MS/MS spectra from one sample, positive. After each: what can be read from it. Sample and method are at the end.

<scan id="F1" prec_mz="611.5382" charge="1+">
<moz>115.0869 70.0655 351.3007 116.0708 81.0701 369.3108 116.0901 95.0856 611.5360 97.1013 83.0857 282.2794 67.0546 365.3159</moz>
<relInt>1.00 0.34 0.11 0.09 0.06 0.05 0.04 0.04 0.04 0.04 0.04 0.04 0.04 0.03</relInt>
<label>"C5H11N2O+" "C4H8N+" "C21H39N2O2+" "C5H10NO2+" "" "C21H41N2O3+" "" "" "precursor" "" "" "" "" "C22H41N2O2+"</label>
</scan>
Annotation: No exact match. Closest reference: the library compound, CCCCCCCCCCCCCCC(=O)OC(CCCCCCC)CCCCCCC(=O)NC(CCCN)C(=O)O ([M+H]+ 597.5201), shifted by +14.0157 (+CH2). That gives C36H70N2O5 ([M+H]+). The link is tentative. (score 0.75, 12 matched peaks). Eluted at 362 s.

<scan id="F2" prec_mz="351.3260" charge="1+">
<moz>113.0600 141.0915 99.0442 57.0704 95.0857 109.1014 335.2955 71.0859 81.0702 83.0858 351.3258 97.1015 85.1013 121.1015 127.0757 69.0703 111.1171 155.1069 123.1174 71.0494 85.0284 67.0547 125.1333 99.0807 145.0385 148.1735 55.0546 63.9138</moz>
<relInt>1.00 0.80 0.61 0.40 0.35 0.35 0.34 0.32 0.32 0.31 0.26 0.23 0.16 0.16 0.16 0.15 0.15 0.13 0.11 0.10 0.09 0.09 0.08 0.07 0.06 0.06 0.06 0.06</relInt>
<label>"C6H9O2+" "C8H13O2+" "C5H7O2+" "C4H9+" "C7H11+" "C8H13+" "C22H39O2+" "C5H11+" "C6H9+" "C6H11+" "precursor" "C7H13+" "C6H13+" "C9H13+" "C7H11O2+" "C5H9+" "C8H15+" "C9H15O2+" "C9H15+" "C4H7O+" "C4H5O2+" "C5H7+" "C9H17+" "C6H11O+" "" "" "C4H7+" ""</label>
</scan>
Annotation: Tentative composition C23H43O2+. Confidence 0.81. Eluted at 375 s.

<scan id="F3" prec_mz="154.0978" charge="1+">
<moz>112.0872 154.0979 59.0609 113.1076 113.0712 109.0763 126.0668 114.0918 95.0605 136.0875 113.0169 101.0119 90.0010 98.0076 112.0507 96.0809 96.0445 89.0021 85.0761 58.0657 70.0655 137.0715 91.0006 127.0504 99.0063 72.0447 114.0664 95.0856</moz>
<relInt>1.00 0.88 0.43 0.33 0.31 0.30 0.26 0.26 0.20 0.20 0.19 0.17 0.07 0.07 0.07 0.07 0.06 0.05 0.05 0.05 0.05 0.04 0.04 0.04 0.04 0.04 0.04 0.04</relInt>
<label>"C5H10N3+" "precursor" "C2H7N2+" "" "C5H9N2O+" "C6H9N2+" "C5H8N3O+" "C6H12NO+" "C5H7N2+" "C7H10N3+" "" "" "" "" "C4H6N3O+" "C6H10N+" "C5H6NO+" "" "C4H9N2+" "C3H8N+" "C4H8N+" "C7H9N2O+" "" "" "" "C3H6NO+" "C4H8N3O+" ""</label>
</scan>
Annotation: Ion formula C7H12N3O+; adduct and structure open. Confidence 1.00. Eluted at 393 s.

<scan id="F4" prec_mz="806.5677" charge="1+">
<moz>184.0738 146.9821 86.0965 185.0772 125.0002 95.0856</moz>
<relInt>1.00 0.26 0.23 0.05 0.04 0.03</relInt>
<label>"C5H15NO4P+" "" "C5H12N+" "" "C2H6O4P+" ""</label>
</scan>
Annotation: [M+H]+ of PC 38:6, C46H80NO8P. Confidence 0.95. Eluted at 363 s.

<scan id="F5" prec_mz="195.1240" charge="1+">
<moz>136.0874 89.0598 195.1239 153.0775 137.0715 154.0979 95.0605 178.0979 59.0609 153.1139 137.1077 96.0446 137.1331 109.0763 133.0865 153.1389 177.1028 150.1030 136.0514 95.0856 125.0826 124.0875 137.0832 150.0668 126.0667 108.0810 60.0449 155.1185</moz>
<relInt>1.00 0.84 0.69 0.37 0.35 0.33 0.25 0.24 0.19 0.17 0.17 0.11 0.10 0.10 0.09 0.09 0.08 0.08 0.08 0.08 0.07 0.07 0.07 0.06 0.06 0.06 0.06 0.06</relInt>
<label>"C7H10N3+" "" "precursor" "C6H9N4O+" "C7H9N2O+" "C7H12N3O+" "C5H7N2+" "C9H12N3O+" "C2H7N2+" "C7H13N4+" "C8H13N2+" "C5H6NO+" "" "C6H9N2+" "" "" "" "C8H12N3+" "C6H6N3O+" "C7H11+" "C5H9N4+" "C6H10N3+" "C6H9N4+" "C7H8N3O+" "C5H8N3O+" "C7H10N+" "C2H6NO+" "C8H15N2O+"</label>
</scan>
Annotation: Ion formula C9H15N4O+; adduct and structure open. Another ion of the same compound would help confirm this. Confidence 0.91. Eluted at 419 s.

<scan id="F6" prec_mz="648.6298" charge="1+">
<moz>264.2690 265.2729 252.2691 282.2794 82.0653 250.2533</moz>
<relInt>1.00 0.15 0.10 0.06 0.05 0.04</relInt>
<label>"C18H34N+" "" "C17H34N+" "C18H36NO+" "C5H8N+" "C17H32N+"</label>
</scan>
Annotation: Cer 18:1;O2/24:1, C42H81NO3, [M+H]+; ceramide by its class-specific fragments. Eluted at 415 s.

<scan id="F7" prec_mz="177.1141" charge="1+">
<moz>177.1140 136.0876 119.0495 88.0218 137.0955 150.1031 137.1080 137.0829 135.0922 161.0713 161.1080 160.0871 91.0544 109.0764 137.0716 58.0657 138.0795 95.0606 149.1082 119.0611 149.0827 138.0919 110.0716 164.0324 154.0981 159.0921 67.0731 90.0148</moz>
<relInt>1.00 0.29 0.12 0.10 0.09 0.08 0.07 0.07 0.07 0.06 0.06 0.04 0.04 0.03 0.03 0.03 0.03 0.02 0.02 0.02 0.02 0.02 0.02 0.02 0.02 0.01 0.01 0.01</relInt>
<label>"precursor" "C7H10N3+" "" "" "C7H11N3+•" "C8H12N3+" "C8H13N2+" "C6H9N4+" "C8H11N2+" "" "" "C9H10N3+" "C7H7+" "C6H9N2+" "" "C3H8N+" "" "C5H7N2+" "" "C7H7N2+" "C7H9N4+" "" "C5H8N3+" "" "" "" "" ""</label>
</scan>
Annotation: Ion formula C9H13N4+; adduct and structure open. Confidence 0.93. Eluted at 410 s.

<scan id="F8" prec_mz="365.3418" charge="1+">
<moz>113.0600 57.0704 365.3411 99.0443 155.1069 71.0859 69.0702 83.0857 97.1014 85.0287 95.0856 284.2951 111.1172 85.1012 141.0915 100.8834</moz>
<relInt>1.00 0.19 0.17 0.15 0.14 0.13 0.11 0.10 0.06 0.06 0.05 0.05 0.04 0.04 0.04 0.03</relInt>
<label>"C6H9O2+" "C4H9+" "precursor" "C5H7O2+" "C9H15O2+" "C5H11+" "C5H9+" "C6H11+" "C7H13+" "C4H5O2+" "C7H11+" "" "" "" "" ""</label>
</scan>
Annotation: Ion formula C24H45O2+; adduct and structure open. Confidence 0.98. Eluted at 383 s.

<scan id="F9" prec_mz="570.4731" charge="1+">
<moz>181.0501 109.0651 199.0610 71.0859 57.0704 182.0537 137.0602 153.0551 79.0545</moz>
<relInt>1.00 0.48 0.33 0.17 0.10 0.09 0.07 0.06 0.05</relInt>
<label>"C9H9O4+" "C7H9O+" "C9H11O5+" "C5H11+" "C4H9+" "" "C8H9O2+" "C8H9O3+" "C6H7+"</label>
</scan>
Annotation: Likely formula C33H60O6 ([M+NH4]+, ion C33H64NO6+). Confidence 0.93. Eluted at 412 s.
Chance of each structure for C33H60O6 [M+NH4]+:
- tris(2-ethylhexyl) cyclohexane-1,2,4-tricarboxylate, CCCCC(CC)COC(=O)C1CCC(C(=O)OCC(CC)CCCC)C(C(=O)OCC(CC)CCCC)C1 (19%)
- tris(2-ethylhexyl) cyclohexane-1,2,3-tricarboxylate, CCCCC(CC)COC(=O)C1CCCC(C(=O)OCC(CC)CCCC)C1C(=O)OCC(CC)CCCC (5%)
- tris(2-ethylhexyl) cyclohexane-1,3,5-tricarboxylate, CCCCC(CC)COC(=O)C1CC(C(=O)OCC(CC)CCCC)CC(C(=O)OCC(CC)CCCC)C1 (5%)
- tris(6-methylheptyl) cyclohexane-1,2,4-tricarboxylate, CC(C)CCCCCOC(=O)C1CCC(C(=O)OCCCCCC(C)C)C(C(=O)OCCCCCC(C)C)C1 (4%)
- trioctyl cyclohexane-1,2,4-tricarboxylate, CCCCCCCCOC(=O)C1CCC(C(=O)OCCCCCCCC)C(C(=O)OCCCCCCCC)C1 (4%)
- other (63%)

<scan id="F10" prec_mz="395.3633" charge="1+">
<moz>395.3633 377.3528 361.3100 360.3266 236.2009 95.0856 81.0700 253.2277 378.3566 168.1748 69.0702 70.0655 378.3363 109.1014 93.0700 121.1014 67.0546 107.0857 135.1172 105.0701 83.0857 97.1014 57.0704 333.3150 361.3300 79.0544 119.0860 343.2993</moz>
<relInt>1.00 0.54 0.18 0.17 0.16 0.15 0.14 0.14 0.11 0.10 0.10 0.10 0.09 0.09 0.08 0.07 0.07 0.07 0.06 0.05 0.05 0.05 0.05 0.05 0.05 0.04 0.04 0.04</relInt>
<label>"precursor" "C24H45N2O+" "" "C24H42NO+" "C15H26NO+" "C7H11+" "C6H9+" "C15H29N2O+" "" "C11H22N+" "C5H9+" "C4H8N+" "C24H44NO2+" "C8H13+" "C7H9+" "C9H13+" "C5H7+" "C8H11+" "C10H15+" "C8H9+" "C6H11+" "C7H13+" "C4H9+" "C23H41O+" "" "C6H7+" "C9H11+" ""</label>
</scan>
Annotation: Ion formula C24H47N2O2+; adduct and structure open. Confidence 0.99. Eluted at 370 s.

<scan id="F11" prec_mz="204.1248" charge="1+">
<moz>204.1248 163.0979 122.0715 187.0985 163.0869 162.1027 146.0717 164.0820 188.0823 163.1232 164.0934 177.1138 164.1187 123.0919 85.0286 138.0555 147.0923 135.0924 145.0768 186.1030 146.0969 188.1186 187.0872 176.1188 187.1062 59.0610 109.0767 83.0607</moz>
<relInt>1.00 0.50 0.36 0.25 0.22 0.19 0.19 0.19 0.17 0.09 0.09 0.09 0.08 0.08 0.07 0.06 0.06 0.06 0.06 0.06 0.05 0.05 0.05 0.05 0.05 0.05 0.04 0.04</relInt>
<label>"precursor" "C8H11N4+" "C6H8N3+" "C10H11N4+" "" "C9H12N3+" "C8H8N3+" "" "" "" "C7H10N5+" "" "C9H14N3+" "C7H11N2+" "" "" "C9H11N2+" "C8H11N2+" "C9H9N2+" "" "" "" "" "" "" "C2H7N2+" "C6H9N2+" "C4H7N2+"</label>
</scan>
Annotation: Ion formula C10H14N5+; adduct and structure open. Confidence 1.00. Eluted at 420 s.

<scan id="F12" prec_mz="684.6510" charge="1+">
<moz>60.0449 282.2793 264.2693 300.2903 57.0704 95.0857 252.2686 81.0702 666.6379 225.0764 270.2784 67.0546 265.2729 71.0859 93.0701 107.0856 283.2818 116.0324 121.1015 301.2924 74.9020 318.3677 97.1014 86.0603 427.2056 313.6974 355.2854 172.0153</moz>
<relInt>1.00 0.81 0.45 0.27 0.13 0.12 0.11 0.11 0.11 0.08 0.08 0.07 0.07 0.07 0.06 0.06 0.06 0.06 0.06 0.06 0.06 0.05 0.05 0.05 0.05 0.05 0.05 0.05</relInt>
<label>"C2H6NO+" "C18H36NO+" "C18H34N+" "C18H38NO2+" "C4H9+" "C7H11+" "C17H34N+" "C6H9+" "C42H84NO4+" "" "" "C5H7+" "" "C5H11+" "C7H9+" "C8H11+" "" "" "C9H13+" "" "" "" "C7H13+" "C4H8NO+" "" "" "C21H39O4+" ""</label>
</scan>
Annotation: Likely formula C42H85NO5 ([M+H]+, ion C42H86NO5+). Confidence 0.95. Eluted at 408 s.

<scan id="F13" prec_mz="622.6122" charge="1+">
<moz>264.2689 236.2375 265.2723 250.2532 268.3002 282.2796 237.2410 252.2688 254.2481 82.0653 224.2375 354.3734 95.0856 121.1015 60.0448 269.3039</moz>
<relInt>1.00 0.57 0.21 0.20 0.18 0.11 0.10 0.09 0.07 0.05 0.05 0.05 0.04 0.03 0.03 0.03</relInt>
<label>"C18H34N+" "C16H30N+" "" "C17H32N+" "C18H38N+" "C18H36NO+" "" "C17H34N+" "C16H32NO+" "C5H8N+" "C15H30N+" "C23H48NO+" "C7H11+" "" "" ""</label>
</scan>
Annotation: Fragments are those of a ceramide. Mass fits Cer 40:1;O2, C40H79NO3, as [M+H]+. Eluted at 420 s.

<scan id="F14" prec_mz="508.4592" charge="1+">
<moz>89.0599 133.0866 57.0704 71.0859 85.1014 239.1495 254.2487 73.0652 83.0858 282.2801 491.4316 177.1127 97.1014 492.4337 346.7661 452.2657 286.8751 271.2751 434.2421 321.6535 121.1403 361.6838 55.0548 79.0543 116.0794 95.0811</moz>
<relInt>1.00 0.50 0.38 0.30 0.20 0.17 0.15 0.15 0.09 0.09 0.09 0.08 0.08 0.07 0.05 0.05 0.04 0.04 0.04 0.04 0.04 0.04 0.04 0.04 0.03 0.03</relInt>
<label>"" "" "C4H9+" "C5H11+" "C6H13+" "C10H23O6+" "C16H32NO+" "C4H9O+" "C6H11+" "" "C28H59O6+" "" "C7H13+" "" "" "" "" "" "" "" "" "" "" "" "" ""</label>
</scan>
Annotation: Likely formula C28H58O6 ([M+NH4]+, ion C28H62NO6+). Confidence 0.90. Eluted at 373 s.
Chance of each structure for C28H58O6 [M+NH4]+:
- 2-[2-[2-[2-(2-octadecoxyethoxy)ethoxy]ethoxy]ethoxy]ethanol, CCCCCCCCCCCCCCCCCCOCCOCCOCCOCCOCCO (49%)
- other (51%)

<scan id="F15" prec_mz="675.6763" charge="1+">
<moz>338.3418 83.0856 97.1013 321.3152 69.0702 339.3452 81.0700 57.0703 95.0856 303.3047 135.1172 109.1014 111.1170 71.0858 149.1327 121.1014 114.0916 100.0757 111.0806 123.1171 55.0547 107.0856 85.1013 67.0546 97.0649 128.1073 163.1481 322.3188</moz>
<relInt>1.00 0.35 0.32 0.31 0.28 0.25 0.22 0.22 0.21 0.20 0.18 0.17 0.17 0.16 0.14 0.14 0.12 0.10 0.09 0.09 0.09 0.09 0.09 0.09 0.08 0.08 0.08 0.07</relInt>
<label>"C22H44NO+" "C6H11+" "C7H13+" "C22H41O+" "C5H9+" "" "C6H9+" "C4H9+" "C7H11+" "C22H39+" "C10H15+" "C8H13+" "C8H15+" "C5H11+" "C11H17+" "C9H13+" "C6H12NO+" "C5H10NO+" "C7H11O+" "C9H15+" "C4H7+" "C8H11+" "C6H13+" "C5H7+" "C6H9O+" "C7H14NO+" "C12H19+" ""</label>
</scan>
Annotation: Ion formula C44H87N2O2+; adduct and structure open. Confidence 0.99. Eluted at 370 s.

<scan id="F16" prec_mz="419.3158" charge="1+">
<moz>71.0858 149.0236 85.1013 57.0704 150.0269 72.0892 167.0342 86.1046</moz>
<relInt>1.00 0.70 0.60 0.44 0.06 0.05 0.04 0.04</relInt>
<label>"C5H11+" "C8H5O3+" "C6H13+" "C4H9+" "" "" "C8H7O4+" ""</label>
</scan>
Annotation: Formula only (level 4): ion C26H43O4+; adduct uncertain. Eluted at 365 s.

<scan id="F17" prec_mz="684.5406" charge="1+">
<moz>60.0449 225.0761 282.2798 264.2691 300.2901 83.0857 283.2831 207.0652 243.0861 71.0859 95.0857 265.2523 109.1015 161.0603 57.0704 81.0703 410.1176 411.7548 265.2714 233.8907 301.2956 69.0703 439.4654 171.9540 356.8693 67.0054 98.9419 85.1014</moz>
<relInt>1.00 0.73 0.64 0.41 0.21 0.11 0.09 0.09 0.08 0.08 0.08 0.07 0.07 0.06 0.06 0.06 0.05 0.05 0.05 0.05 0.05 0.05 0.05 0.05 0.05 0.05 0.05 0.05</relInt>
<label>"C2H6NO+" "C11H13O5+" "C18H36NO+" "C18H34N+" "C18H38NO2+" "C6H11+" "" "C11H11O4+" "C11H15O6+" "C5H11+" "C7H11+" "C18H33O+" "C8H13+" "C10H9O2+" "C4H9+" "C6H9+" "" "" "" "" "" "C5H9+" "" "" "" "" "" "C6H13+"</label>
</scan>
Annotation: [M+H]+ of HexCer 18:1;O2/15:1, C39H73NO8 (rule-based lipid annotation). Eluted at 401 s.

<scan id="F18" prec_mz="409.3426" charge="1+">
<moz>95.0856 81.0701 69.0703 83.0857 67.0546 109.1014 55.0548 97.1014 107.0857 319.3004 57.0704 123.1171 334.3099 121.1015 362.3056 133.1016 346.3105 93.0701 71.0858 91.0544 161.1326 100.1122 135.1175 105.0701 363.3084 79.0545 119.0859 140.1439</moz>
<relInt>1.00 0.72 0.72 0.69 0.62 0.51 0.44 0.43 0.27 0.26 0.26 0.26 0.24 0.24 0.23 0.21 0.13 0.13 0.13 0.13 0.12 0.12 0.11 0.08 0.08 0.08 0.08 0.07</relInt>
<label>"C7H11+" "C6H9+" "C5H9+" "C6H11+" "C5H7+" "C8H13+" "C4H7+" "C7H13+" "C8H11+" "C22H39O+" "C4H9+" "C9H15+" "C22H40NO+" "C9H13+" "C23H40NO2+" "C10H13+" "C23H40NO+" "C7H9+" "C5H11+" "C7H7+" "C12H17+" "C6H14N+" "C10H15+" "C8H9+" "" "C6H7+" "C9H11+" "C9H18N+"</label>
</scan>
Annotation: Ion formula C24H45N2O3+; adduct and structure open. Confidence 0.95. Eluted at 370 s.

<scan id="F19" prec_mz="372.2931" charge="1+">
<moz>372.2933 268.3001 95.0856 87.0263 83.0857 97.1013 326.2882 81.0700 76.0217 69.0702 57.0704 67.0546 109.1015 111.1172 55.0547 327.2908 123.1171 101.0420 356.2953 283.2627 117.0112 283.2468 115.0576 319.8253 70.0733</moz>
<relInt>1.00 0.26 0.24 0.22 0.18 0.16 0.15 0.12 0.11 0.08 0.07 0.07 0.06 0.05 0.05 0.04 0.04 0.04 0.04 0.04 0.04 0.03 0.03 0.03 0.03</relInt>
<label>"precursor" "C18H38N+" "C7H11+" "C4H7S+" "C6H11+" "C7H13+" "C20H40NS+" "C6H9+" "C2H6NS+" "C5H9+" "C4H9+" "C5H7+" "C8H13+" "C8H15+" "C4H7+" "" "C9H15+" "C5H9S+" "" "C18H35O2+" "" "C18H35S+" "C6H11S+" "" ""</label>
</scan>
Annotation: Likely formula C21H41NO2S ([M+H]+, ion C21H42NO2S+). Confidence 0.89. Eluted at 364 s.
Chance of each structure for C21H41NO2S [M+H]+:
- CCCCCCCCCCCCCCCCCC1NC(C(=O)O)CS1 (in silico) (20%)
- other (80%)

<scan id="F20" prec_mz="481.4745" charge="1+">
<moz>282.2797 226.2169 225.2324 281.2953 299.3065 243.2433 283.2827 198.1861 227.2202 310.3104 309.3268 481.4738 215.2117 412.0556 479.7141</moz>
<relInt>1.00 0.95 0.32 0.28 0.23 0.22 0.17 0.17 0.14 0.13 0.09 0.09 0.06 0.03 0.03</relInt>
<label>"C18H36NO+" "C14H28NO+" "C14H29N2+" "C18H37N2+" "C18H39N2O+" "C14H31N2O+" "" "C12H24NO+" "" "C20H40NO+" "C20H41N2+" "precursor" "C12H27N2O+" "" ""</label>
</scan>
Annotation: Likely formula C30H60N2O2 ([M+H]+, ion C30H61N2O2+). Confidence 0.96. Eluted at 416 s.
Chance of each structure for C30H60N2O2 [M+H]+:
- CCCCCCCCCCCCCCCC(=O)NCCNC(=O)CCCCCCCCCCC (in silico) (18%)
- other (82%)

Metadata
Organism: Mus musculus
Mass spectrometer: Q Exactive
Sample metadata: material: blood plasma; time: 10 weeks
Dataset: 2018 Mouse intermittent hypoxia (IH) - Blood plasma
Keywords: intermittent hypoxia, Blood plasma
Repository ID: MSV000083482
